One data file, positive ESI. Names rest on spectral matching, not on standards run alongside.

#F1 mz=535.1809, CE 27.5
above 25% of base peak: [145.028 [C9H5O2+] / 167.070 [C9H11O3+] / 177.055 [C10H9O3+]]
below 25%: [81.034 [C5H5O+] / 89.039 [C7H5+] / 103.055 [C8H7+] / 115.054 [C9H7+] / 117.034 [C8H5O+] / 131.049 [C9H7O+] / 137.060 [C8H9O2+] / 143.049 [C10H7O+] / 149.059 [C9H9O2+] / 151.039 [C8H7O3+] / 163.075 [C10H11O2+] / 175.075 [C11H11O2+] / 249.075 [C13H13O5+] / 321.095 / 339.108 [C16H19O8+]]
The ion is C26H31O12+.

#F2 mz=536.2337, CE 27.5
above 25% of base peak: [83.050 [C5H7O+] / 85.029 [C4H5O2+] / 171.065 [C8H11O4+] / 189.076 [C8H13O5+] / 205.047]
below 25%: [55.055 / 111.044 [C6H7O2+] / 121.065 [C8H9O+] / 127.039 [C6H7O3+] / 129.054 [C6H9O3+] / 151.075 / 206.050 / 281.100 / 299.061 [C9H15O11+] / 333.117]
Likely formula C23H34O13 ([M+NH4]+, ion C23H38NO13+).

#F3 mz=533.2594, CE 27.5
above 25% of base peak: [69.034 [C4H5O+] / 85.029 [C4H5O2+] / 97.029 [C5H5O2+] / 127.039 [C6H7O3+] / 135.080 [C9H11O+] / 145.049 [C6H9O4+] / 163.039 [C9H7O3+] / 191.143 [C13H19O+]]
below 25%: [61.029 [C2H5O2+] / 81.034 [C5H5O+] / 109.029 [C6H5O2+] / 123.081 [C8H11O+] / 133.101 [C10H13+] / 137.096 [C9H13O+] / 165.127 [C11H17O+] / 193.159 [C13H21O+] / 209.154 [C13H21O2+] / 533.259 [C25H41O12+ precursor]]
The ion is C25H41O12+.

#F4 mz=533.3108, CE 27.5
above 25% of base peak: [55.055 [C4H7+] / 83.050 [C5H7O+] / 157.101 [C12H13+] / 159.117 [C12H15+] / 215.143 [C15H19O+]]
below 25%: [81.070 [C6H9+] / 105.070 [C8H9+] / 117.070 [C9H9+] / 119.086 [C9H11+] / 129.070 [C10H9+] / 131.085 [C10H11+] / 142.078 [C11H10+•] / 145.101 [C11H13+] / 155.085 [C12H11+] / 175.112 [C12H15O+] / 187.148 [C14H19+] / 197.132 [C15H17+] / 233.153 [C15H21O2+]]
The ion is C30H45O8+.

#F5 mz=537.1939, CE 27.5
above 25% of base peak: [537.194 [C24H34NaO12+ precursor]]
below 25%: [70.066 / 137.060 [C8H9O2+] / 145.028 / 163.039 [C9H7O3+] / 177.055 [C10H9O3+] / 243.048 [C8H12NaO7+] / 289.141 [C15H22NaO4+] / 299.063 / 317.135 / 433.184 [C21H30NaO8+] / 451.193 [C21H32NaO9+] / 475.196 / 493.204 [C23H34NaO10+] / 494.205]
Likely formula C24H34O12 ([M+Na]+, ion C24H34NaO12+).

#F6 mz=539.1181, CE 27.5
above 25% of base peak: [111.044 [C6H7O2+] / 135.044 [C8H7O2+] / 139.039 [C7H7O3+] / 181.050 [C9H9O4+] / 223.075 [C15H11O2+] / 231.029 [C12H7O5+] / 249.055 [C16H9O3+] / 251.070 [C16H11O3+] / 269.081 [C16H13O4+] / 295.060 [C17H11O5+] / 323.055 [C18H11O6+]]
below 25%: [65.039 [C5H5+] / 93.034 [C6H5O+] / 163.039 [C9H7O3+] / 187.039 [C11H7O3+] / 221.059 / 233.059 [C16H9O2+] / 277.049 [C17H9O4+]]
The ion is C27H23O12+.

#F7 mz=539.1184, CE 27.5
above 25% of base peak: [111.044 [C6H7O2+] / 135.044 [C8H7O2+] / 139.039 [C7H7O3+] / 163.039 [C9H7O3+] / 181.049 [C9H9O4+] / 223.075 [C15H11O2+] / 251.070 [C16H11O3+] / 269.080 [C16H13O4+] / 295.060 [C17H11O5+]]
below 25%: [65.039 [C5H5+] / 93.034 [C6H5O+] / 107.050 [C7H7O+] / 137.023 [C7H5O3+] / 205.065 [C15H9O+] / 221.059 [C15H9O2+] / 249.055 [C16H9O3+] / 277.050 [C17H9O4+] / 323.054]
The ion is C27H23O12+.

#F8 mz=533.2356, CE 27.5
above 25% of base peak: [297.146 [C17H22NaO3+] / 460.207 [C23H33NaO8+•] / 533.235 [C26H38NaO10+ precursor]]
below 25%: [285.148 [C18H21O3+] / 298.153 / 461.214]
Likely formula C26H38O10 ([M+Na]+, ion C26H38NaO10+).

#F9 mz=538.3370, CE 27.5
above 25% of base peak: [81.070 [C6H9+] / 91.054 [C7H7+] / 93.070 [C7H9+] / 105.070 [C8H9+] / 107.086 [C8H11+] / 117.070 [C9H9+] / 119.086 [C9H11+] / 129.070 [C10H9+] / 131.086 [C10H11+] / 133.101 [C10H13+] / 142.078 [C11H10+•] / 145.101 [C11H13+] / 147.117 [C11H15+] / 157.101 [C12H13+] / 159.117 [C12H15+] / 175.112 [C12H15O+] / 187.148 [C14H19+] / 215.143 [C15H19O+]]
The ion is C29H48NO8+.

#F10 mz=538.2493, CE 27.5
above 25% of base peak: [69.034 [C4H5O+] / 81.034 [C5H5O+] / 85.029 [C4H5O2+] / 87.008 [C3H3O3+] / 97.029 [C5H5O2+] / 99.044 [C5H7O2+] / 105.019 [C3H5O4+] / 109.029 [C6H5O2+] / 127.039 [C6H7O3+] / 145.049 [C6H9O4+] / 231.050 [C9H11O7+]]
below 25%: [53.039 [C4H5+] / 69.071 [C5H9+] / 103.039 [C4H7O3+] / 159.029 [C6H7O5+] / 213.039 [C9H9O6+] / 291.071 [C11H15O9+] / 301.058]
Likely formula C23H36O13 ([M+NH4]+, ion C23H40NO13+).

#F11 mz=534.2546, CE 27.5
above 25% of base peak: [69.034 [C4H5O+] / 81.071 [C6H9+] / 85.029 [C4H5O2+] / 95.086 [C7H11+] / 105.070 [C8H9+] / 119.086 [C9H11+] / 123.117 [C9H15+] / 129.055 [C6H9O3+] / 145.101 [C11H13+] / 147.117 [C11H15+] / 161.133 [C12H17+] / 173.132 [C13H17+] / 237.148 / 251.164 [C15H23O3+] / 269.175 [C15H25O4+]]
below 25%: [127.039 [C6H7O3+] / 219.138 [C14H19O2+] / 233.154 [C15H21O2+]]
Likely formula C24H36O12 ([M+NH4]+, ion C24H40NO12+).

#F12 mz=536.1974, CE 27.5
above 25% of base peak: [145.028 [C9H5O2+] / 177.055 [C10H9O3+]]
below 25%: [73.047 / 85.029 [C4H5O2+] / 89.039 [C7H5+] / 91.059 / 117.034 [C8H5O+] / 127.039 [C6H7O3+] / 149.060 [C9H9O2+] / 159.117 / 163.039 [C9H7O3+] / 167.055 / 195.066 / 217.158 / 235.170 / 299.062 / 339.108 / 344.976]
Level 3: C22H30O14 | [M+NH4]+ | Arillatose B or isomer | COc1cc(C=CC(=O)OCC2OC(OC3(CO)OC(CO)C(O)C3O)C(O)C(O)C2O)ccc1O.

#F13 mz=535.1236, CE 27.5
above 25% of base peak: [111.044 [C6H7O2+] / 135.044 [C8H7O2+] / 139.039 [C7H7O3+] / 181.049 [C9H9O4+] / 277.049 [C17H9O4+] / 294.052 [C17H10O5+•] / 309.075 [C18H13O5+] / 337.070 [C19H13O6+]]
below 25%: [65.039 [C5H5+] / 93.034 [C6H5O+] / 107.050 [C7H7O+] / 163.039 [C9H7O3+] / 210.067 [C14H10O2+•] / 221.059 [C15H9O2+] / 238.062 [C15H10O3+•] / 249.055 [C16H9O3+] / 266.057 [C16H10O4+•] / 295.060 [C17H11O5+]]
Likely formula C28H22O11 ([M+H]+, ion C28H23O11+).

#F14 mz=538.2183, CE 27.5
above 25% of base peak: [110.097 [C7H12N+] / 138.091 [C8H12NO+] / 166.086 [C9H12NO2+] / 172.039 [C10H6NO2+] / 204.065 [C11H10NO3+] / 265.097 [C16H13N2O2+] / 341.113 [C18H17N2O5+] / 506.192 [C27H28N3O7+]]
below 25%: [96.081 [C6H10N+] / 108.081 [C7H10N+] / 120.081 [C8H10N+] / 144.044 [C9H6NO+] / 190.050 [C10H8NO3+] / 237.102 [C15H13N2O+] / 293.092 [C17H13N2O3+] / 325.118 [C18H17N2O4+] / 353.113 [C19H17N2O5+] / 488.181 [C27H26N3O6+]]
Likely formula C28H31N3O8 ([M+H]+, ion C28H32N3O8+).

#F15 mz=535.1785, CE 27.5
above 25% of base peak: [535.178 [C24H32NaO12+ precursor]]
below 25%: [67.055 [C5H7+] / 81.071 [C6H9+] / 85.029 [C4H5O2+] / 93.070 [C7H9+] / 95.086 [C7H11+] / 107.086 / 119.086 [C9H11+] / 163.039 [C9H7O3+] / 243.047 [C8H12NaO7+] / 245.063 [C8H14NaO7+] / 269.116 [C15H18NaO3+] / 287.126 [C15H20NaO4+] / 315.120 [C16H20NaO5+] / 447.201 / 449.178 [C21H30NaO9+] / 463.196 / 491.188 [C23H32NaO10+]]
Likely formula C24H32O12 ([M+Na]+, ion C24H32NaO12+).

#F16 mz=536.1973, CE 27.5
above 25% of base peak: [145.028 [C9H5O2+] / 177.055 [C10H9O3+]]
below 25%: [89.039 [C7H5+] / 117.034 [C8H5O+] / 149.060 [C9H9O2+] / 167.055 / 299.061 / 339.108]
Formula C22H30O14, ion [M+NH4]+. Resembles Arillatose B (COc1cc(C=CC(=O)OCC2OC(OC3(CO)OC(CO)C(O)C3O)C(O)C(O)C2O)ccc1O) but not peak for peak; possibly an isomer.

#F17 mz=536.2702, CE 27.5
above 25% of base peak: [71.050 [C4H7O+] / 85.029 [C4H5O2+] / 111.044 [C6H7O2+] / 129.055 [C6H9O3+] / 189.076 [C8H13O5+] / 217.159 [C15H21O+] / 299.061 [C9H15O11+]]
below 25%: [83.050 [C5H7O+] / 105.070 [C8H9+] / 113.060 [C6H9O2+] / 119.086 [C9H11+] / 127.039 [C6H7O3+] / 151.075 [C9H11O2+] / 161.096 [C11H13O+] / 167.056 [C5H11O6+] / 171.065 [C8H11O4+] / 199.148 [C15H19+] / 235.169 [C15H23O2+]]
The ion is C24H42NO12+.

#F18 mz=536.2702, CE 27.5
above 25% of base peak: [55.019 [C3H3O+] / 69.034 [C4H5O+] / 73.048 / 85.029 [C4H5O2+] / 91.059 / 127.039 [C6H7O3+] / 137.060 [C8H9O2+] / 145.028 [C9H5O2+] / 151.039 [C8H7O3+] / 159.117 [C12H15+] / 167.055 [C5H11O6+] / 177.054 [C10H9O3+] / 217.159 [C15H21O+] / 235.168 / 299.062 [C9H15O11+]]
below 25%: [105.019 [C3H5O4+] / 105.070 [C8H9+] / 374.132]
Likely formula C24H38O12 ([M+NH4]+, ion C24H42NO12+).

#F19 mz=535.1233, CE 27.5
above 25% of base peak: [111.044 [C6H7O2+] / 135.044 [C8H7O2+] / 139.039 [C7H7O3+] / 181.050 [C9H9O4+] / 277.049 [C17H9O4+] / 294.052 [C17H10O5+•] / 309.075 [C18H13O5+] / 337.070 [C19H13O6+]]
below 25%: [65.039 [C5H5+] / 93.034 [C6H5O+] / 107.049 [C7H7O+] / 163.039 [C9H7O3+] / 210.067 [C14H10O2+•] / 221.060 [C15H9O2+] / 238.062 [C15H10O3+•] / 249.054 [C16H9O3+] / 266.057 [C16H10O4+•] / 295.060 [C17H11O5+]]
Likely formula C28H22O11 ([M+H]+, ion C28H23O11+).

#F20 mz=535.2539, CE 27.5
above 25% of base peak: [287.200 [C19H27O2+]]
below 25%: [137.060 / 288.204]
Best formula C28H38O10 as [M+H]+; not identified further.

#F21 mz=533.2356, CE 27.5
above 25% of base peak: [297.146 [C17H22NaO3+] / 460.206 [C23H33NaO8+•] / 533.235 [C26H38NaO10+ precursor]]
below 25%: [185.042 [C6H10NaO5+] / 298.152 / 461.213]
Likely formula C26H38O10 ([M+Na]+, ion C26H38NaO10+).

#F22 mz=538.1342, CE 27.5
above 25% of base peak: [163.039 [C9H7O3+] / 284.091 [C16H14NO4+] / 358.092 [C18H16NO7+] / 376.102 [C18H18NO8+] / 520.123 [C27H22NO10+]]
below 25%: [89.039 [C7H5+] / 117.034 [C8H5O+] / 135.044 [C8H7O2+] / 137.023 [C7H5O3+] / 145.028 [C9H5O2+] / 148.039 [C8H6NO2+] / 164.071 [C9H10NO2+] / 192.065 [C10H10NO3+] / 220.060 [C11H10NO4+] / 312.086 [C17H14NO5+] / 316.081 [C16H14NO6+] / 330.097 [C17H16NO6+] / 340.082 [C18H14NO6+]]
The ion is C27H24NO11+.

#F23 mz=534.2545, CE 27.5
above 25% of base peak: [117.070 [C9H9+] / 145.101 [C11H13+]]
below 25%: [85.029 [C4H5O2+] / 87.008 [C3H3O3+] / 91.055 [C7H7+] / 97.029 [C5H5O2+] / 105.019 [C3H5O4+] / 105.070 [C8H9+] / 127.039 [C6H7O3+] / 147.080 [C10H11O+] / 161.096 [C11H13O+] / 187.112 [C13H15O+] / 211.112 / 231.050 [C9H11O7+] / 235.112 / 249.061 [C9H13O8+] / 253.122 / 375.143]
Formula C24H36O12 ([M+NH4]+), rings plus double bonds: 7. No structure assigned.

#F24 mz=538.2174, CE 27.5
above 25% of base peak: [110.097 [C7H12N+] / 138.091 [C8H12NO+] / 166.086 [C9H12NO2+] / 172.039 [C10H6NO2+] / 204.065 [C11H10NO3+] / 265.097 [C16H13N2O2+] / 341.113 [C18H17N2O5+] / 506.192 [C27H28N3O7+]]
below 25%: [94.066 [C6H8N+] / 96.081 [C6H10N+] / 108.081 [C7H10N+] / 120.081 [C8H10N+] / 190.050 [C10H8NO3+] / 237.102 [C15H13N2O+] / 293.092 [C17H13N2O3+] / 325.118 [C18H17N2O4+] / 353.113 [C19H17N2O5+] / 488.181 [C27H26N3O6+]]
Likely formula C28H31N3O8 ([M+H]+, ion C28H32N3O8+).

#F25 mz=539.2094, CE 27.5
above 25% of base peak: [495.219 [C23H36NaO10+] / 539.209 [C24H36NaO12+ precursor]]
below 25%: [81.070 [C6H9+] / 95.086 [C7H11+] / 100.113 / 111.044 [C6H7O2+] / 163.039 [C9H7O3+] / 166.086 / 170.154 / 172.039 / 198.149 / 210.149 / 291.156 [C15H24NaO4+] / 377.230 [C20H34NaO5+] / 424.317 / 435.127 [C19H24NaO10+] / 453.208 / 507.195]
Likely formula C24H36O12 ([M+Na]+, ion C24H36NaO12+).

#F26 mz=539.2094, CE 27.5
above 25% of base peak: [495.219 [C23H36NaO10+] / 539.209 [C24H36NaO12+ precursor]]
below 25%: [81.070 [C6H9+] / 95.086 [C7H11+] / 100.113 / 111.044 [C6H7O2+] / 163.039 [C9H7O3+] / 166.086 / 170.154 / 172.039 / 198.149 / 210.149 / 291.156 [C15H24NaO4+] / 377.230 [C20H34NaO5+] / 424.317 / 435.127 [C19H24NaO10+] / 453.208 / 507.195]
Likely formula C24H36O12 ([M+Na]+, ion C24H36NaO12+).

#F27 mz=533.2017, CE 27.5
above 25% of base peak: [167.070 [C9H11O3+] / 175.075 [C11H11O2+]]
below 25%: [79.055 [C6H7+] / 85.029 [C4H5O2+] / 105.070 [C8H9+] / 107.049 [C7H7O+] / 159.117 [C12H15+] / 161.060 [C10H9O2+] / 163.039 [C9H7O3+] / 187.075 [C12H11O2+] / 191.070 [C11H11O3+] / 193.086 [C11H13O3+] / 199.076 [C13H11O2+] / 261.091 [C18H13O2+] / 289.086 [C19H13O3+] / 321.112 [C20H17O4+] / 341.138 [C20H21O5+] / 353.138 [C21H21O5+]]
The ion is C27H33O11+.

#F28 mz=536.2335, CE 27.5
above 25% of base peak: [71.050 [C4H7O+] / 83.050 [C5H7O+] / 111.044 [C6H7O2+] / 129.055 [C6H9O3+] / 189.076 [C8H13O5+]]
below 25%: [55.055 [C4H7+] / 85.029 [C4H5O2+] / 87.044 [C4H7O2+] / 91.055 / 113.060 [C6H9O2+] / 117.055 [C5H9O3+] / 151.075 [C9H11O2+] / 171.065 [C8H11O4+]]
Likely formula C23H34O13 ([M+NH4]+, ion C23H38NO13+).

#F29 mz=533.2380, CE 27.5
above 25% of base peak: [133.101 [C10H13+] / 163.039 [C9H7O3+]]
below 25%: [81.034 [C5H5O+] / 89.039 [C7H5+] / 91.055 [C7H7+] / 95.086 [C7H11+] / 97.065 [C6H9O+] / 105.070 [C8H9+] / 117.034 [C8H5O+] / 131.086 [C10H11+] / 135.044 [C8H7O2+] / 145.028 [C9H5O2+] / 173.133 [C13H17+] / 191.143 [C13H19O+] / 307.081 [C15H15O7+]]
The ion is C28H37O10+.
